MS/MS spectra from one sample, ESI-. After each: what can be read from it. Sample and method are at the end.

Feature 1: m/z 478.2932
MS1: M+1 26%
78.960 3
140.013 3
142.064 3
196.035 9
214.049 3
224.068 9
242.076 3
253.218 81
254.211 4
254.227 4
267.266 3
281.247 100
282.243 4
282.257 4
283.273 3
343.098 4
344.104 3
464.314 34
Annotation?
lysophosphatidylethanolamine; LPE 18:1; C23H46NO7P; [M-H]-. Double-bond position and branching are not determined. Observed at 3.1 min.
Fragment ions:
- 224.068 C7H15NO5P-
- 253.218 C16H29O2-
- 254.211 C15H28NO2-
- 281.247 C18H33O2-
- 282.243 C17H32NO2-

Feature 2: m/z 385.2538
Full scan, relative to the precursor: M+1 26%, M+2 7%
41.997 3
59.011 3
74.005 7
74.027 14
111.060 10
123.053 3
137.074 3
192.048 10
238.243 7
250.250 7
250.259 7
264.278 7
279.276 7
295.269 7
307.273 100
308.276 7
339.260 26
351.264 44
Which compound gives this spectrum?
Ion formula C20H37N2O3S-; adduct and structure open. Likely class: Carboxylic acids and derivatives. Confidence 0.94. Observed at 2.1 min.
Fragment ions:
- 192.048 C10H10NOS-
- 307.273 C19H35N2O-
- 351.264 C20H35N2O3-

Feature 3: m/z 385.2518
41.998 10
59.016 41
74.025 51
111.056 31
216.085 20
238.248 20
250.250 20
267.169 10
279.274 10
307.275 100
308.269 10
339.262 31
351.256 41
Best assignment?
Ion formula C20H37N2O3S-; adduct and structure open. Likely class: Carboxylic acids and derivatives. Confidence 0.94. Observed at 2.0 min.
Fragment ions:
- 41.998 CNO-
- 74.025 C2H4NO2-
- 111.056 C5H7N2O-
- 267.169 C14H23N2O3-
- 307.275 C19H35N2O-
- 339.262 C19H35N2O3-

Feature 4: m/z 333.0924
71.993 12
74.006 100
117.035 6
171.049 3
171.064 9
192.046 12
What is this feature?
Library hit: Penicillin G; C16H18N2O4S; [M-H]-; CC1(C)SC2C(N=C(O)Cc3ccccc3)C(=O)N2C1C(=O)O. Stereochemistry is not determined. Compound class: Carboxylic acids and derivatives. Observed at 2.1 min.
Fragment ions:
- 71.993 C2H2NS-
- 74.006 C2H4NS-
- 117.035 C8H5O-

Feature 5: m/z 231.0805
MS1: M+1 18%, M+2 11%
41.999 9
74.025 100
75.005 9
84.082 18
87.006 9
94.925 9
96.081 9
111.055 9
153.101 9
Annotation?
Likely formula C9H16N2O3S ([M-H]-, ion C9H15N2O3S-). Likely class: Carboxylic acids and derivatives. Confidence 0.90. Observed at 2.8 min.
Fragment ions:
- 41.999 CNO-
- 74.025 C2H4NO2-
- 84.082 C5H10N-
- 96.081 C6H10N-
Ranked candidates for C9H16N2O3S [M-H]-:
- 9% CCCC1NC(C(=O)NCC(=O)O)CS1 (in silico)
- 5% CC(C)C1NC(C(=O)NCC(=O)O)CS1 (in silico)
- 3% CC1NC(C(=O)NCC(=O)O)C(C)(C)S1 (in silico)
- 83% none of these

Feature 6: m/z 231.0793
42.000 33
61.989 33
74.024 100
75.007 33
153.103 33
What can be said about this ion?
Ion formula C9H15N2O3S-; adduct and structure open. Likely class: Carboxylic acids and derivatives. Confidence 0.96. Observed at 2.7 min.
Fragment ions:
- 42.000 CNO-
- 74.024 C2H4NO2-
- 153.103 C8H13N2O-

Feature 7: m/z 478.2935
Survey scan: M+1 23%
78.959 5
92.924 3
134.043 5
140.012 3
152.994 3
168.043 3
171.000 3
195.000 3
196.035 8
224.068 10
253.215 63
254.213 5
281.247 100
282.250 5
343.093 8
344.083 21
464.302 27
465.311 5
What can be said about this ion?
[M-H]- of LPE 18:1, C23H46NO7P (rule-based lipid annotation). The chain is known only by its carbons and double bonds. Observed at 3.0 min.
Fragment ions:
- 78.959 O3P-
- 224.068 C7H15NO5P-
- 253.215 C16H29O2-
- 254.213 C15H28NO2-
- 281.247 C18H33O2-

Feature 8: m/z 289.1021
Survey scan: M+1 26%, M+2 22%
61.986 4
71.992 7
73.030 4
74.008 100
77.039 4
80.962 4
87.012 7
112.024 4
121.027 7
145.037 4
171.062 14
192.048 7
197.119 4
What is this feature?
Likely formula C15H18N2O2S ([M-H]-, ion C15H17N2O2S-). Confidence 0.96. Observed at 2.1 min.
Fragment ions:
- 71.992 C2H2NS-
- 74.008 C2H4NS-
- 192.048 C10H10NOS-
Ranked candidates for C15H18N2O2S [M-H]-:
- 20% CC1(C)CN2C(=O)C(NC(=O)Cc3ccccc3)C2S1 (in silico)
- 80% none of these

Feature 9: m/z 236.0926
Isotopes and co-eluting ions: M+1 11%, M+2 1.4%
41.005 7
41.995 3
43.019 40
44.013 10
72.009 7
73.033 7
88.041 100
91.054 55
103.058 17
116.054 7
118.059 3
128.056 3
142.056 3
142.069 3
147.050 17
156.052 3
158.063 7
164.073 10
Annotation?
[M-H]- of N-lactoyl-phenylalanine (C12H15NO4); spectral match. O=C(NC(Cc1ccccc1)C(=O)O)C(C)O No standard was run, so an isomer is possible. Observed at 2.7 min.
Fragment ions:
- 41.005 C2HO-
- 43.019 C2H3O-
- 44.013 CH2NO-
- 72.009 C2H2NO2-
- 88.041 C3H6NO2-
- 91.054 C7H7- (piece *Cc1ccccc1)
- 164.073 C9H10NO2- (piece *NC(Cc1ccccc1)C(=O)O)

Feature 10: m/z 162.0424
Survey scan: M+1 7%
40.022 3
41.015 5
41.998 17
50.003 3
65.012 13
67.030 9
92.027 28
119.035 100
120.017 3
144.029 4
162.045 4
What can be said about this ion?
Neutral formula C6H5N5O ([M-H]-); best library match Pterin, SMILES N=c1nc(O)c2nccnc2[nH]1. Isomers are not excluded. Observed at 3.0 min.
Fragment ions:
- 50.003 C3N-
- 67.030 C3H3N2-
- 119.035 C5H3N4-

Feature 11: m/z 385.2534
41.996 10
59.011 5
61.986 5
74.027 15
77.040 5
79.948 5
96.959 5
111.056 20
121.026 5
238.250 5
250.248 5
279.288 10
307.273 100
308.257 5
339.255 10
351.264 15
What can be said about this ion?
Ion formula C20H37N2O3S-; adduct and structure open. Likely class: Carboxylic acids and derivatives. Confidence 0.94. Observed at 2.0 min.
Fragment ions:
- 77.040 C6H5-
- 111.056 C5H7N2O-
- 307.273 C19H35N2O-
- 308.257 C19H34NO2-
- 351.264 C20H35N2O3-

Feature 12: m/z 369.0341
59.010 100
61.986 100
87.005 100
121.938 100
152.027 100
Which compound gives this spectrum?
Not annotated. Observed at 2.6 min.

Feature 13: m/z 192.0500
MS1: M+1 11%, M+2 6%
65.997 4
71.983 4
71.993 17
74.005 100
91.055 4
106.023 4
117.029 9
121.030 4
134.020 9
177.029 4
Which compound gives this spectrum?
Likely formula C10H11NOS ([M-H]-, ion C10H10NOS-). Likely class: Benzene and substituted derivatives. Confidence 0.95. Observed at 2.1 min.
Fragment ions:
- 65.997 C3NO-
- 71.993 C2H2NS-
- 91.055 C7H7-
Ranked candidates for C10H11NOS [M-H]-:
- 20% N-ethanethioyl-2-phenylacetamide, CC(=S)NC(=O)Cc1ccccc1
- 10% O=C(Cc1ccccc1)NC=CS (in silico)
- 70% none of these

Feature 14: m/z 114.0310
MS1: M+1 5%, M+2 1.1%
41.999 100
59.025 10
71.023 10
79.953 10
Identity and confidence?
Ion formula C3H4N3O2-; adduct and structure open. Confidence 0.99. Observed at 3.0 min.
Fragment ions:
- 41.999 CNO-
Ranked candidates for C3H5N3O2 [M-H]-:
- 16% 1-Aminohydantoin, NN1CC(=O)NC1=O
- 84% none of these

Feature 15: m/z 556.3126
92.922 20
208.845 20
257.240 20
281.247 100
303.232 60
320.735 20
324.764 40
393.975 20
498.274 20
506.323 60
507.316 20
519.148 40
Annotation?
No annotation. Observed at 2.7 min.

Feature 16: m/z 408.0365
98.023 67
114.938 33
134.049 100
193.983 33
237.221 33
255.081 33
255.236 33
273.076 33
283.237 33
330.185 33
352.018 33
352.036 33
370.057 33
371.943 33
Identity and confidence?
Unknown. Observed at 2.8 min.

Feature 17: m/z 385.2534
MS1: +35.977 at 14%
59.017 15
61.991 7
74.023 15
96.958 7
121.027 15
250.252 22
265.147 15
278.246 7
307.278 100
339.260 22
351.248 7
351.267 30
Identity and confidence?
Ion formula C20H37N2O3S-; adduct and structure open. Confidence 0.94. Observed at 1.9 min.
Fragment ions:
- 250.252 C17H32N-
- 278.246 C18H32NO-
- 307.278 C19H35N2O-
- 351.267 C20H35N2O3-

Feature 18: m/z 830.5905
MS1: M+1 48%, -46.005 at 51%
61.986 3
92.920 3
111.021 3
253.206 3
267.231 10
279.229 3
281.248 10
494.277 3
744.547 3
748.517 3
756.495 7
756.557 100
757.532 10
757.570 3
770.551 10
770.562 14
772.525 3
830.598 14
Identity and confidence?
Ion formula C45H85NO10P-; adduct and structure open. Confidence 0.98. Observed at 2.0 min.
Fragment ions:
- 267.231 C17H31O2-
- 281.248 C18H33O2-
- 757.532 C42H78O9P-
- 830.598 C45H85NO10P- (precursor)

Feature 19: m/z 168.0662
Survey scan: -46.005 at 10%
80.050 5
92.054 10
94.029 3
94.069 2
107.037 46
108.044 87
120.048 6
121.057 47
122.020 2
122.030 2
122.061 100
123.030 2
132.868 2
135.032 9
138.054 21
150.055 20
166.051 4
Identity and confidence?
Neutral formula C8H11NO3 ([M-H]-); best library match pyridoxine, SMILES Cc1ncc(CO)c(CO)c1O. Observed at 1.6 min.
Fragment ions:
- 80.050 C5H6N-
- 94.029 C5H4NO-
- 108.044 C6H6NO-
- 122.061 C7H8NO-
- 150.055 C8H8NO2-

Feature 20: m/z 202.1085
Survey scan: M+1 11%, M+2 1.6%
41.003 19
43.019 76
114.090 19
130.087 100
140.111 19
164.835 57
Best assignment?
Ion formula C9H16NO4-; adduct and structure open. Likely class: Carboxylic acids and derivatives. Confidence 1.00. Observed at 2.9 min.
Fragment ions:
- 41.003 C2HO-
- 43.019 C2H3O-
- 130.087 C6H12NO2-

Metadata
Species: Homo sapiens
Mass spectrometer: ABI Sciex 6600 TripleTOF
Sample: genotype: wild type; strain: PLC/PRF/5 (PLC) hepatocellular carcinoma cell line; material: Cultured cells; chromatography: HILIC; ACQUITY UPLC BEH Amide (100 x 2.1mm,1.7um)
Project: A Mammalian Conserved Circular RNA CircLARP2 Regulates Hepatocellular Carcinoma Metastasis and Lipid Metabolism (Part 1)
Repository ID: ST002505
